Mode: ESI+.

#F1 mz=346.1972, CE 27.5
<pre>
{187.1078, 100} C8H15N2O3+
{72.0815, 85} C4H10N+
{86.0970, 74} C5H12N+
{201.1234, 55} C9H17N2O3+
{142.0862, 28} C7H12NO2+
{215.1026, 25} C9H15N2O4+
{127.0868, 19} C6H11N2O+
{88.0399, 17} C3H6NO2+
{229.1185, 12} C10H17N2O4+
{91.0547, 11} C7H7+
{132.1018, 10} C6H14NO2+
{55.0551, 10} C4H7+
{82.0658, 8} C5H8N+
{141.1026, 8} C7H13N2O+
{169.0974, 7} C8H13N2O2+
{98.0242, 6} C4H4NO2+
{124.0760, 6} C7H10NO+
{156.1022, 6} C8H14NO2+
{60.0451, 6} C2H6NO+
{74.0607, 5} C3H8NO+
{96.0813, 5} C6H10N+
{100.0400, 5} C4H6NO2+
</pre>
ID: Likely formula C15H27N3O6 ([M+H]+, ion C15H28N3O6+). Class: Polypeptides. Confidence 0.96.
Ranked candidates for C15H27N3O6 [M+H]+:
Val-Asp-Ile, CCC(C)C(NC(=O)C(CC(=O)O)NC(=O)C(N)C(C)C)C(=O)O, p=0.09
Val-Asp-Leu, CC(C)CC(NC(=O)C(CC(=O)O)NC(=O)C(N)C(C)C)C(=O)O, p=0.07
other, p=0.84

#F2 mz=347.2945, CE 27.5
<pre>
{123.0443, 100} C7H7O2+
{347.2945, 17} precursor
{57.0708, 4} C4H9+
</pre>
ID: Ion formula C23H39O2+; adduct and structure open. Confidence 0.99.
Ranked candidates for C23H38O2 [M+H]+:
2-heptadecylcyclohexa-2,5-diene-1,4-dione, CCCCCCCCCCCCCCCCCC1=CC(=O)C=CC1=O, p=0.28
4-[(Z)-heptadec-10-enyl]benzene-1,2-diol, CCCCCCC=CCCCCCCCCCc1ccc(O)c(O)c1, p=0.09
heptadecenylresorcinol, CCCCCCCCCCCCCCCC=Cc1c(O)cccc1O, p=0.03
other, p=0.60

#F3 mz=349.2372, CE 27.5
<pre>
{275.2005, 100} C18H27O2+ loss of C3H6O2
{229.0747, 64}
{56.9656, 62}
{247.0852, 52}
{231.0903, 50}
{93.0704, 36} C7H9+
{81.0706, 35} C6H9+
{213.0797, 33}
{349.2361, 32} precursor
{67.0550, 31} C5H7+
{79.0549, 30} C6H7+
{105.0702, 29} C8H9+
{91.0548, 29} C7H7+
{95.0860, 26} C7H11+
{217.0747, 23}
{131.0857, 22} C10H11+
{133.1013, 22} C10H13+
{107.0859, 21} C8H11+
{69.0707, 20} C5H9+
{243.0902, 19}
{119.0857, 19} C9H11+
{55.0551, 18} C4H7+
</pre>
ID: Ion formula C21H33O4+; adduct and structure open. Confidence 0.99.

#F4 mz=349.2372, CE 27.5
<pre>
{275.2005, 100} C18H27O2+ loss of C3H6O2
{105.0703, 40} C8H9+
{81.0705, 38} C6H9+
{93.0704, 37} C7H9+
{67.0550, 34} C5H7+
{56.9656, 31}
{91.0548, 29} C7H7+
{79.0549, 27} C6H7+
{95.0860, 27} C7H11+
{349.2370, 25} precursor
{69.0706, 23} C5H9+
{107.0859, 22} C8H11+
{119.0857, 20} C9H11+
{133.1013, 19} C10H13+
{57.0343, 18} C3H5O+
{131.0856, 18} C10H11+
{257.1900, 18} C18H25O+ loss of C3H8O3
{145.1011, 17} C11H13+
{55.0551, 17} C4H7+
{121.0649, 14} C8H9O+
{109.0652, 14} C7H9O+
{109.1016, 14} C8H13+
</pre>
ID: Ion formula C21H33O4+; adduct and structure open. Confidence 1.00.
Ranked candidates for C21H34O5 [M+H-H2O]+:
CCC=CCC1C(=O)C=CC1CCCCCCCC(=O)OCC(O)CO, p=0.38
other, p=0.62

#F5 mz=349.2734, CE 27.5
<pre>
{179.1429, 100} C12H19O+
{349.2734, 76} precursor
{123.0805, 23} C8H11O+
{109.0650, 21} C7H9O+
{81.0704, 7} C6H9+
{95.0859, 6} C7H11+
{67.0550, 5} C5H7+
{57.0707, 5} C4H9+
{79.0547, 5} C6H7+
{107.0859, 4} C8H11+
</pre>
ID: Ion formula C22H37O3+; adduct and structure open. Class: Fatty Acyls. Confidence 1.00.

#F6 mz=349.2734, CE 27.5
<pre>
{179.1430, 100} C12H19O+
{349.2735, 79} precursor
{123.0806, 26} C8H11O+
{109.0651, 17} C7H9O+
{81.0705, 6} C6H9+
{95.0860, 5} C7H11+
{57.0707, 5} C4H9+
</pre>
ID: Ion formula C22H37O3+; adduct and structure open. Class: Fatty Acyls. Confidence 1.00.

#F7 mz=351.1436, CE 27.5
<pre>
{333.1329, 100} C18H21O6+ loss of H2O
{315.1222, 22} C18H19O5+ loss of 2 H2O
{91.0547, 17} C7H7+
{105.0703, 17} C8H9+
{79.0548, 15} C6H7+
{81.0705, 14} C6H9+
{287.1273, 14} C17H19O4+ loss of CH2O2 + H2O
{221.0443, 11} C11H9O5+
{117.0702, 11} C9H9+
{55.0551, 10} C4H7+
{189.0543, 9} C11H9O3+
{269.1169, 9} C17H17O3+ loss of CH6O4
{93.0704, 9} C7H9+
{131.0857, 9} C10H11+
{67.0551, 9} C5H7+
{107.0495, 8} C7H7O+
{119.0858, 8} C9H11+
{55.0187, 7} C3H3O+
{233.1168, 7} C14H17O3+
{175.0390, 7} C10H7O3+
{129.0701, 7} C10H9+
{305.1391, 7} C17H21O5+ loss of CH2O2
</pre>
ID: Likely formula C18H22O7 ([M+H]+, ion C18H23O7+). Confidence 0.86.

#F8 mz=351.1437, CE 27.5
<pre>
{333.1331, 100} C18H21O6+ loss of H2O
{315.1224, 24} C18H19O5+ loss of 2 H2O
{91.0547, 19} C7H7+
{81.0706, 18} C6H9+
{79.0549, 15} C6H7+
{67.0550, 13} C5H7+
{81.0340, 12} C5H5O+
{105.0702, 12} C8H9+
{287.1276, 11} C17H19O4+ loss of CH2O2 + H2O
{117.0701, 11} C9H9+
{93.0704, 10} C7H9+
{221.0450, 10} C11H9O5+
{55.0551, 10} C4H7+
{269.1165, 9} C17H17O3+ loss of CH6O4
{131.0854, 9} C10H11+
{55.0187, 9} C3H3O+
{95.0859, 9} C7H11+
{233.1169, 9} C14H17O3+
{119.0859, 8} C9H11+
{147.0438, 8} C9H7O2+
{175.0389, 8} C10H7O3+
{107.0860, 8} C8H11+
</pre>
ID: Likely formula C18H22O7 ([M+H]+, ion C18H23O7+). Confidence 0.86.

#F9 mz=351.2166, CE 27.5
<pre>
{137.0598, 100} C8H9O2+
{81.0706, 40} C6H9+
{277.1799, 35} C17H25O3+ loss of C3H6O2
{93.0705, 16} C7H9+
{111.0445, 16} C6H7O2+
{79.0549, 14} C6H7+
{249.1849, 13} C16H25O2+
{109.0652, 13} C7H9O+
{259.2057, 13} C18H27O+ loss of C2H4O4
{147.1169, 12} C11H15+
{231.1743, 12} C16H23O+
{351.2156, 11} precursor
{133.1012, 11} C10H13+
{67.0550, 10} C5H7+
{95.0861, 10} C7H11+
{107.0860, 10} C8H11+
{119.0858, 10} C9H11+
{295.1905, 10} C17H27O4+ loss of C3H4O
{91.0548, 9} C7H7+
{105.0703, 9} C8H9+
{135.1169, 9} C10H15+
{121.1014, 9} C9H13+
</pre>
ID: Ion formula C20H31O5+; adduct and structure open. Confidence 0.99.

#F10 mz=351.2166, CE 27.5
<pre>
{137.0598, 100} C8H9O2+
{81.0706, 40} C6H9+
{277.1799, 35} C17H25O3+ loss of C3H6O2
{93.0705, 16} C7H9+
{111.0445, 16} C6H7O2+
{79.0549, 14} C6H7+
{249.1849, 13} C16H25O2+
{109.0652, 13} C7H9O+
{259.2057, 13} C18H27O+ loss of C2H4O4
{147.1169, 12} C11H15+
{231.1743, 12} C16H23O+
{351.2156, 11} precursor
{133.1012, 11} C10H13+
{67.0550, 10} C5H7+
{95.0861, 10} C7H11+
{107.0860, 10} C8H11+
{119.0858, 10} C9H11+
{295.1905, 10} C17H27O4+ loss of C3H4O
{91.0548, 9} C7H7+
{105.0703, 9} C8H9+
{135.1169, 9} C10H15+
{121.1014, 9} C9H13+
</pre>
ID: Ion formula C20H31O5+; adduct and structure open. Confidence 0.99.

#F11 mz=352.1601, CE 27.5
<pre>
{85.0290, 100} C4H5O2+
{127.0391, 74} C6H7O3+
{105.0186, 73} C3H5O4+
{69.0343, 40} C4H5O+
{87.0082, 38} C3H3O3+
{97.0288, 36} C5H5O2+
{145.0496, 34} C6H9O4+
{81.0341, 24} C5H5O+
{109.0287, 22} C6H5O2+
{231.0501, 19}
{159.0289, 16} C6H7O5+
{99.0445, 16} C5H7O2+
{73.0292, 8} C3H5O2+
{69.0707, 7} C5H9+
{61.0294, 7} C2H5O2+
{55.0186, 7} C3H3O+
{249.0607, 7} C9H13O8+
{53.0393, 6} C4H5+
{71.0497, 6} C4H7O+
{57.0342, 6} C3H5O+
{321.1118, 5}
{95.0860, 4} C7H11+
</pre>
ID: Likely formula C14H22O9 ([M+NH4]+, ion C14H26NO9+). Confidence 0.97.
Ranked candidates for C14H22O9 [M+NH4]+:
CC(C)=CCOC1OC(COC(=O)CC(=O)O)C(O)C(O)C1O (in silico), p=0.10
C=CC(C)(C)OC1OC(COC(=O)CC(=O)O)C(O)C(O)C1O (in silico), p=0.04
other, p=0.86

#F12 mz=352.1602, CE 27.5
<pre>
{85.0290, 100} C4H5O2+
{127.0391, 74} C6H7O3+
{105.0186, 64} C3H5O4+
{87.0083, 44} C3H3O3+
{97.0288, 43} C5H5O2+
{69.0343, 41} C4H5O+
{145.0494, 40} C6H9O4+
{69.0706, 31} C5H9+
{81.0341, 30} C5H5O+
{109.0287, 28} C6H5O2+
{195.1017, 22} C11H15O3+
{231.0502, 22}
{181.0687, 17}
{159.0290, 16} C6H7O5+
{99.0446, 14} C5H7O2+
{55.0187, 13} C3H3O+
{198.0759, 12}
{199.0791, 12}
{81.0705, 11} C6H9+
{177.0912, 11} C11H13O2+
{180.0655, 10} C9H10NO3+
{93.0704, 10} C7H9+
</pre>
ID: Likely formula C14H22O9 ([M+NH4]+, ion C14H26NO9+). Confidence 0.95.
Ranked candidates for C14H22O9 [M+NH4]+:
CC(C)=CCOC1OC(COC(=O)CC(=O)O)C(O)C(O)C1O (in silico), p=0.10
C=CC(C)(C)OC1OC(COC(=O)CC(=O)O)C(O)C(O)C1O (in silico), p=0.04
other, p=0.86

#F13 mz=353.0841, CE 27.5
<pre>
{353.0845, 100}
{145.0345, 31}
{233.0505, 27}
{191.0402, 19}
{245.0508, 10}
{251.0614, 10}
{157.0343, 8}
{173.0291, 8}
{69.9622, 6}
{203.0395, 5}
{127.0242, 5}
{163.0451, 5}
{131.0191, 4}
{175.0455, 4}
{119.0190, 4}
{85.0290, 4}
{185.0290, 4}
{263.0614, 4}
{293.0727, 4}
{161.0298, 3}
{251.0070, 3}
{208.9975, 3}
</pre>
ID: No annotation.

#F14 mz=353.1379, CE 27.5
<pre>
{321.1118, 100} C20H17O4+ loss of CH4O
{353.1383, 77} precursor
{289.0857, 61} C19H13O3+ loss of C2H8O2
{191.0702, 56} C11H11O3+
{261.0907, 31} C18H13O2+ loss of C3H8O3
{233.0959, 21} C17H13O+
{306.0884, 19} C19H14O4+•
{218.0728, 18} C16H10O+•
{263.0707, 15} C17H11O3+ loss of C4H10O2
{293.1165, 14} C19H17O3+ loss of C2H4O2
{131.0495, 14} C9H7O+
{278.0933, 14} C18H14O3+•
{246.0668, 13} C17H10O2+•
{167.0702, 12} C9H11O3+
{81.0705, 11} C6H9+
{290.0926, 11}
{215.0860, 11} C17H11+
{67.0549, 10} C5H7+
{79.0549, 10} C6H7+
{203.0857, 10} C16H11+
{260.0833, 9}
{105.0702, 9} C8H9+
</pre>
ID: Ion formula C21H21O5+; adduct and structure open. Confidence 1.00.

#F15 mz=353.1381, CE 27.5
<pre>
{321.1120, 100} C20H17O4+ loss of CH4O
{289.0858, 83} C19H13O3+ loss of C2H8O2
{191.0703, 64} C11H11O3+
{353.1381, 61} precursor
{261.0910, 36} C18H13O2+ loss of C3H8O3
{233.0961, 28} C17H13O+
{290.0931, 21} C19H14O3+•
{218.0725, 18} C16H10O+•
{246.0675, 17} C17H10O2+•
{167.0705, 17} C9H11O3+
{215.0857, 16} C17H11+
{306.0883, 15} C19H14O4+•
{278.0936, 14} C18H14O3+•
{263.0703, 13} C17H11O3+ loss of C4H10O2
{293.1169, 13} C19H17O3+ loss of C2H4O2
{131.0493, 13} C9H7O+
{274.0624, 13} C18H10O3+•
{235.0758, 11} C16H11O2+
{322.1169, 11}
{247.0752, 11} C17H11O2+
{231.0802, 11} C17H11O+
{203.0854, 10} C16H11+
</pre>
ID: Ion formula C21H21O5+; adduct and structure open. Confidence 1.00.

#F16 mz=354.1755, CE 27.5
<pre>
{85.0291, 100} C4H5O2+
{105.0187, 83} C3H5O4+
{127.0391, 72} C6H7O3+
{87.0083, 46} C3H3O3+
{69.0343, 36} C4H5O+
{145.0495, 34} C6H9O4+
{97.0289, 32} C5H5O2+
{109.0288, 26} C6H5O2+
{81.0342, 20} C5H5O+
{231.0501, 19}
{99.0444, 14} C5H7O2+
{159.0289, 10} C6H7O5+
{55.0187, 6} C3H3O+
{73.0290, 6} C3H5O2+
{61.0291, 6} C2H5O2+
{249.0597, 5}
{53.0393, 5} C4H5+
{129.0183, 4} C5H5O4+
</pre>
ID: Likely formula C14H24O9 ([M+NH4]+, ion C14H28NO9+). Class: Fatty Acyls. Confidence 0.98.
Ranked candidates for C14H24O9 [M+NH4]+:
CC(C)CCOC1OC(COC(=O)CC(=O)O)C(O)C(O)C1O (in silico), p=0.07
CCCCCOC1OC(COC(=O)CC(=O)O)C(O)C(O)C1O (in silico), p=0.05
other, p=0.88

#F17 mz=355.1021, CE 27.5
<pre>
{163.0390, 100} C9H7O3+
{135.0441, 14} C8H7O2+
{145.0286, 12} C9H5O2+
{70.0661, 10}
{235.0603, 6}
{89.0393, 6} C7H5+
{117.0339, 6} C8H5O+
{205.0491, 5}
</pre>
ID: Putatively Chlorogenic Acid (C16H18O9, [M+H]+): O=C(C=Cc1ccc(O)c(O)c1)OC1CC(O)(C(=O)O)CC(O)C1O Alternative with the same formula: Cryptochlorogenic acid (O=C(C=Cc1ccc(O)c(O)c1)OC1C(O)CC(O)(C(=O)O)CC1O). (Organic oxygen compounds / Organooxygen compounds).

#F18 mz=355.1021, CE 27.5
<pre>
{163.0389, 100} C9H7O3+
{135.0440, 20} C8H7O2+
{145.0284, 14} C9H5O2+
{89.0391, 11} C7H5+
{117.0337, 10} C8H5O+
</pre>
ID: Level 2: Chlorogenic Acid | C16H18O9 | [M+H]+ | O=C(C=Cc1ccc(O)c(O)c1)OC1CC(O)(C(=O)O)CC(O)C1O The spectrum does not separate it from Cryptochlorogenic acid (O=C(C=Cc1ccc(O)c(O)c1)OC1C(O)CC(O)(C(=O)O)CC1O). Class: Organic oxygen compounds > Organooxygen compounds.

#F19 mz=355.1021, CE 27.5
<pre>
{193.0495, 100} C10H9O4+
</pre>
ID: Ion formula C16H19O9+; adduct and structure open. Confidence 1.00.
Ranked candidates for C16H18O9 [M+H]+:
Scopolin, COc1cc2ccc(=O)oc2cc1OC1OC(CO)C(O)C(O)C1O, p=0.12
other, p=0.88

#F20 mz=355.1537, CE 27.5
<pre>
{175.0754, 100} C11H11O2+
{167.0704, 56} C9H11O3+
{193.0860, 31} C11H13O3+
{147.0804, 24} C10H11O+
{355.1541, 24} precursor
{193.0497, 21} C10H9O4+
{169.0647, 18} C12H9O+
{201.0544, 17} C12H9O3+
{113.0712, 15}
{141.0699, 14} C11H9+
{91.0543, 13} C7H7+
{161.0596, 13} C10H9O2+
{163.0390, 13} C9H7O3+
{105.0704, 12} C8H9+
{119.0857, 10} C9H11+
{133.0651, 9} C9H9O+
{117.0701, 8} C9H9+
{115.0546, 8} C9H7+
{120.0811, 7}
{137.0596, 7} C8H9O2+
{201.0912, 7} C13H13O2+
{83.0609, 6}
</pre>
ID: Ion formula C21H23O5+; adduct and structure open. Confidence 0.99.

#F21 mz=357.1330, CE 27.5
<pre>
{137.0596, 100} C8H9O2+
{307.0961, 90} C19H15O4+ loss of CH6O2
{321.1117, 66} C20H17O4+ loss of 2 H2O
{289.0857, 50} C19H13O3+ loss of CH8O3
{339.1225, 42} C20H19O5+ loss of H2O
{165.0548, 41} C9H9O3+
{219.0804, 38} C16H11O+
{247.0753, 37} C17H11O2+
{261.0907, 34} C18H13O2+ loss of C2H8O4
{277.0858, 29} C18H13O3+ loss of C2H8O3
{161.0598, 27} C10H9O2+
{327.1225, 25} C19H19O5+ loss of CH2O
{218.0726, 25} C16H10O+•
{246.0673, 22} C17H10O2+•
{279.1010, 21} C18H15O3+ loss of C2H6O3
{263.0699, 20} C17H11O3+ loss of C3H10O3
{275.0698, 20} C18H11O3+ loss of C2H10O3
{235.0753, 19} C16H11O2+
{264.0780, 19} C17H12O3+•
{55.0187, 19} C3H3O+
{191.0853, 18} C15H11+
{274.0625, 18} C18H10O3+•
</pre>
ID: Ion formula C20H21O6+; adduct and structure open. Confidence 1.00.

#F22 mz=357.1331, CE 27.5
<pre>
{137.0597, 100} C8H9O2+
{307.0962, 78} C19H15O4+ loss of CH6O2
{321.1121, 59} C20H17O4+ loss of 2 H2O
{289.0859, 44} C19H13O3+ loss of CH8O3
{339.1227, 35} C20H19O5+ loss of H2O
{247.0755, 33} C17H11O2+
{165.0549, 31} C9H9O3+
{261.0910, 31} C18H13O2+ loss of C2H8O4
{219.0806, 29} C16H11O+
{327.1226, 24} C19H19O5+ loss of CH2O
{161.0598, 24} C10H9O2+
{218.0726, 22} C16H10O+•
{309.1113, 22}
{277.0861, 21} C18H13O3+ loss of C2H8O3
{55.0187, 19} C3H3O+
{263.0703, 17} C17H11O3+ loss of C3H10O3
{279.1012, 17} C18H15O3+ loss of C2H6O3
{235.0752, 16} C16H11O2+
{246.0675, 16} C17H10O2+•
{274.0621, 16} C18H10O3+•
{191.0855, 15} C15H11+
{275.0700, 15} C18H11O3+ loss of C2H10O3
</pre>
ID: Likely formula C20H20O6 ([M+H]+, ion C20H21O6+). Confidence 0.81.
Ranked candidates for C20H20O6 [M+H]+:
Balanophonin, COc1cc(C2Oc3c(OC)cc(C=CC=O)cc3C2CO)ccc1O, p=0.43
COc1cc2c(cc1O)-c1c(OC)cc(C=CC=O)cc1C(CO)C2O, p=0.04
other, p=0.53

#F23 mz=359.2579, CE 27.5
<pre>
{359.2578, 100} precursor
{81.0341, 64} C5H5O+
{341.2476, 54} C23H33O2+ loss of H2O
{67.0550, 52} C5H7+
{81.0704, 51} C6H9+
{105.0702, 51} C8H9+
{91.0547, 50} C7H7+
{95.0860, 46} C7H11+
{93.0705, 45} C7H9+
{79.0548, 36} C6H7+
{131.0854, 35} C10H11+
{95.0498, 29} C6H7O+
{119.0859, 28} C9H11+
{69.0707, 27} C5H9+
{143.0852, 27} C11H11+
{107.0860, 26} C8H11+
{133.1010, 25} C10H13+
{117.0699, 24} C9H9+
{55.0551, 23} C4H7+
{121.1016, 21} C9H13+
{175.1118, 21} C12H15O+
{133.0647, 20} C9H9O+
</pre>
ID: Ion formula C23H35O3+; adduct and structure open. Confidence 0.95.

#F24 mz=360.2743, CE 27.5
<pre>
{173.1176, 100} C9H17O3+
{93.0704, 73} C7H9+
{67.0551, 69} C5H7+
{71.0499, 63} C4H7O+
{121.1014, 52} C9H13+
{275.2008, 51} C18H27O2+ loss of CH11NO3
{109.1015, 48} C8H13+
{79.0549, 47} C6H7+
{107.0862, 40} C8H11+
{153.1276, 36} C10H17O+
{69.0706, 32} C5H9+
{91.0547, 31} C7H7+
{81.0704, 30} C6H9+
{95.0860, 28} C7H11+
{55.0550, 24} C4H7+
{167.0703, 23} C9H11O3+
{189.1118, 19} C9H17O4+
{125.0963, 18} C8H13O+
{83.0862, 17} C6H11+
{119.0855, 17} C9H11+
{97.1018, 16} C7H13+
{105.0702, 15} C8H9+
</pre>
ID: Likely formula C19H34O5 ([M+NH4]+, ion C19H38NO5+). Class: Fatty Acyls. Confidence 0.94.

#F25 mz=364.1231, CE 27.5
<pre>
{81.0341, 100} C5H5O+
{123.0442, 34} C7H7O2+
{85.0290, 28} C4H5O2+
{95.0496, 20} C6H7O+
{127.0391, 17} C6H7O3+
{105.0186, 13} C3H5O4+
{87.0082, 12} C3H3O3+
{69.0342, 10} C4H5O+
{97.0289, 10} C5H5O2+
{189.0548, 8} C11H9O3+
{145.0493, 8} C6H9O4+
{53.0395, 7} C4H5+
{109.0291, 7} C6H5O2+
{161.0600, 5} C10H9O2+
{159.0288, 5} C6H7O5+
{311.0762, 5} C14H15O8+ loss of 2 H2O + NH3
{189.0392, 4} C7H9O6+
{55.0186, 4} C3H3O+
{207.0653, 4} C11H11O4+
{116.0712, 4}
</pre>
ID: Likely formula C14H18O10 ([M+NH4]+, ion C14H22NO10+). Class: Organooxygen compounds. Confidence 1.00.

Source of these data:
Source given for the study: Hemerocallis fulva
Instrument: Q Exactive
Data set: Reference metabolome of Hemerocallis fulva, several tissues, redundant spectra removed
